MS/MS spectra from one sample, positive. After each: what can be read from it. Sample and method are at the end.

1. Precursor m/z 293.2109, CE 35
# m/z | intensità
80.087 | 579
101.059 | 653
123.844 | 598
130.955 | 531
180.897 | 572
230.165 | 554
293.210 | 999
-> Unknown. Elutes at 4.3 min.

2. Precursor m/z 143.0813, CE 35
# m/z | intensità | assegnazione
55.029 | 89 | C2H3N2+ (C4H8O2 lost)
55.054 | 59 | C4H7+ (C2H4N2O2 lost)
72.080 | 587 | C4H10N+ (C2HNO2 lost)
97.076 | 126 | C5H9N2+ (CH2O2 lost)
143.081 | 999 | precursor
-> Ion formula C6H11N2O2+; adduct and structure open. Class: Carboxylic acids and derivatives. Confidence 1.00. Elutes at 4.3 min.

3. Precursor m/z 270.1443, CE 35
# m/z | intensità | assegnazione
68.049 | 271 | C4H6N+
72.080 | 684 | C4H10N+
86.060 | 625 | C4H8NO+
114.055 | 809 | C5H8NO2+
120.084 | 85 | 
129.102 | 307 | C6H13N2O+
142.049 | 169 | C6H8NO3+
145.191 | 70 | 
168.954 | 70 | 
181.060 | 532 | C8H9N2O3+ (C4H11NO lost)
218.993 | 78 | 
242.149 | 128 | C11H20N3O3+ (CO lost)
252.134 | 999 | C12H18N3O3+ (H2O lost)
270.145 | 139 | precursor
-> Ion C12H20N3O4+, likely [M+H]+ of C12H19N3O4; structure open. Class: Carboxylic acids and derivatives. Confidence 0.98. Elutes at 4.2 min.

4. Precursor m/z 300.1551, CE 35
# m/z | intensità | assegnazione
63.989 | 116 | 
70.065 | 371 | C4H8N+
72.081 | 179 | C4H10N+
89.059 | 822 | C4H9O2+
116.070 | 999 | C5H10NO2+
133.086 | 303 | C6H13O3+
167.080 | 147 | C8H11N2O2+
173.092 | 567 | C7H13N2O3+
203.190 | 114 | 
208.064 | 152 | 
249.796 | 122 | 
282.144 | 352 | C13H20N3O4+ (H2O lost)
283.175 | 318 | 
285.955 | 108 | 
-> Ion C13H22N3O5+, likely [M+H]+ of C13H21N3O5; structure open. Class: Carboxylic acids and derivatives. Confidence 0.96. Elutes at 4.3 min.
Possible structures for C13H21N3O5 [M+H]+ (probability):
- CC(C)C(NC=O)C(=O)NCC(=O)N1CCCC1C(=O)O (in silico) (0.17)
- not listed (0.83)

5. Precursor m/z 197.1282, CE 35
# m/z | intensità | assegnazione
56.904 | 50 | 
81.044 | 178 | C4H5N2+
82.052 | 289 | 
95.060 | 205 | C5H7N2+
96.068 | 205 | 
109.076 | 69 | C6H9N2+ (C4H8O2 lost)
122.083 | 60 | 
137.107 | 92 | C8H13N2+ (C2H4O2 lost)
151.094 | 77 | 
151.123 | 583 | C9H15N2+ (CH2O2 lost)
174.180 | 57 | 
179.117 | 999 | C10H15N2O+ (H2O lost)
184.104 | 59 | 
197.128 | 550 | precursor
-> Ion C10H17N2O2+, likely [M+H]+ of C10H16N2O2; structure open. Confidence 0.96. Elutes at 4.2 min.
Possible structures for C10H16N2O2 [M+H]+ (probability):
- 7-(1H-imidazol-2-yl)heptanoic acid, O=C(O)CCCCCCc1ncc[nH]1 (0.15)
- 7-(1H-imidazol-5-yl)heptanoic acid, O=C(O)CCCCCCc1cnc[nH]1 (0.08)
- not listed (0.77)

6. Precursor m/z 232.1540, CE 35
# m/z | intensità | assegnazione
60.080 | 65 | C3H10N+
85.028 | 999 | C4H5O2+
173.080 | 77 | C8H13O4+ (C3H9N lost)
232.154 | 175 | precursor
-> CAR 4:0, C11H22NO4, [M]+ (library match). Branching and the place of the chain on the backbone are not determined. Belongs to acylcarnitine. Elutes at 4.1 min.

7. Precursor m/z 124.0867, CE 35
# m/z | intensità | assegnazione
80.049 | 87 | C5H6N+ (CH4N2 lost)
82.065 | 76 | C5H8N+ (CH2N2 lost)
83.060 | 76 | C4H7N2+ (C2H3N lost)
88.116 | 52 | 
93.939 | 54 | 
96.044 | 118 | 
96.055 | 235 | C4H6N3+ (C2H4 lost)
112.039 | 180 | 
124.087 | 999 | precursor
-> Ion formula C6H10N3+; adduct and structure open. Confidence 1.00. Elutes at 4.3 min.

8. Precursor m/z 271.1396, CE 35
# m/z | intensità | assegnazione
70.065 | 210 | C4H8N+
98.060 | 999 | C5H8NO+
126.055 | 524 | C6H8NO2+
169.097 | 355 | C8H13N2O2+
197.092 | 305 | C9H13N2O3+ (C2H6N2O lost)
-> Ion C11H19N4O4+, likely [M+H]+ of C11H18N4O4; structure open. Class: Carboxylic acids and derivatives. Confidence 0.99. Elutes at 4.5 min.
Possible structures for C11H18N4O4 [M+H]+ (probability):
- CC(NC(=O)C1CCCN1C=O)C(=O)NCC(N)=O (in silico) (0.15)
- not listed (0.85)

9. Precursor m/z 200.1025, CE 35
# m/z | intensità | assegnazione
57.070 | 84 | C4H9+
70.065 | 999 | C4H8N+
115.086 | 67 | C5H11N2O+ (C3H3NO2 lost)
127.086 | 51 | C6H11N2O+ (C2H3NO2 lost)
-> Ion C8H14N3O3+, likely [M+H]+ of C8H13N3O3; structure open. Class: Carboxylic acids and derivatives. Confidence 0.96. Elutes at 4.5 min.
Possible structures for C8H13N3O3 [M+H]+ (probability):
- 1-(2-formamidoacetyl)pyrrolidine-2-carboxamide, NC(=O)C1CCCN1C(=O)CNC=O (0.42)
- not listed (0.58)

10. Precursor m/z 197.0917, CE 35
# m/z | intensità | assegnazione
51.065 | 157 | 
66.039 | 164 | 
70.065 | 444 | C4H8N+
98.060 | 999 | C5H8NO+ (C4H5NO2 lost)
121.039 | 256 | C6H5N2O+ (C3H8O2 lost)
126.054 | 305 | C6H8NO2+ (C3H5NO lost)
134.067 | 164 | 
137.071 | 414 | C7H9N2O+ (C2H4O2 lost)
146.957 | 177 | 
155.085 | 316 | 
179.089 | 353 | 
197.091 | 319 | precursor
-> Ion formula C9H13N2O3+; adduct and structure open. Confidence 0.94. Elutes at 4.5 min.

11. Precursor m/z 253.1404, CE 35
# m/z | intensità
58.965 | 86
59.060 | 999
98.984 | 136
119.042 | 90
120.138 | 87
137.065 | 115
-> Not annotated. Elutes at 4.4 min.

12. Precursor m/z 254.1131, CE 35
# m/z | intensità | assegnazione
70.065 | 999 | C4H8N+
155.081 | 57 | C7H11N2O2+ (C4H5NO2 lost)
183.076 | 168 | C8H11N2O3+ (C3H5NO lost)
-> Ion formula C11H16N3O4+; adduct and structure open. Class: Carboxylic acids and derivatives. Confidence 0.99. Elutes at 4.8 min.

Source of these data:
Sample origin: Homo sapiens
Mass spectrometer: Obitrap ID-X Tribrid
Study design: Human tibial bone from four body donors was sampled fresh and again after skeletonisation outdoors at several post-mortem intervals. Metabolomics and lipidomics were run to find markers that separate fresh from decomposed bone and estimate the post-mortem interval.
Method: HILIC, positive ESI, metabolomics
Time: 872 days post-mortem
Material: tibial bone
Decomposition stage: Skeletonised
Clinical group: deceased body donor
Study: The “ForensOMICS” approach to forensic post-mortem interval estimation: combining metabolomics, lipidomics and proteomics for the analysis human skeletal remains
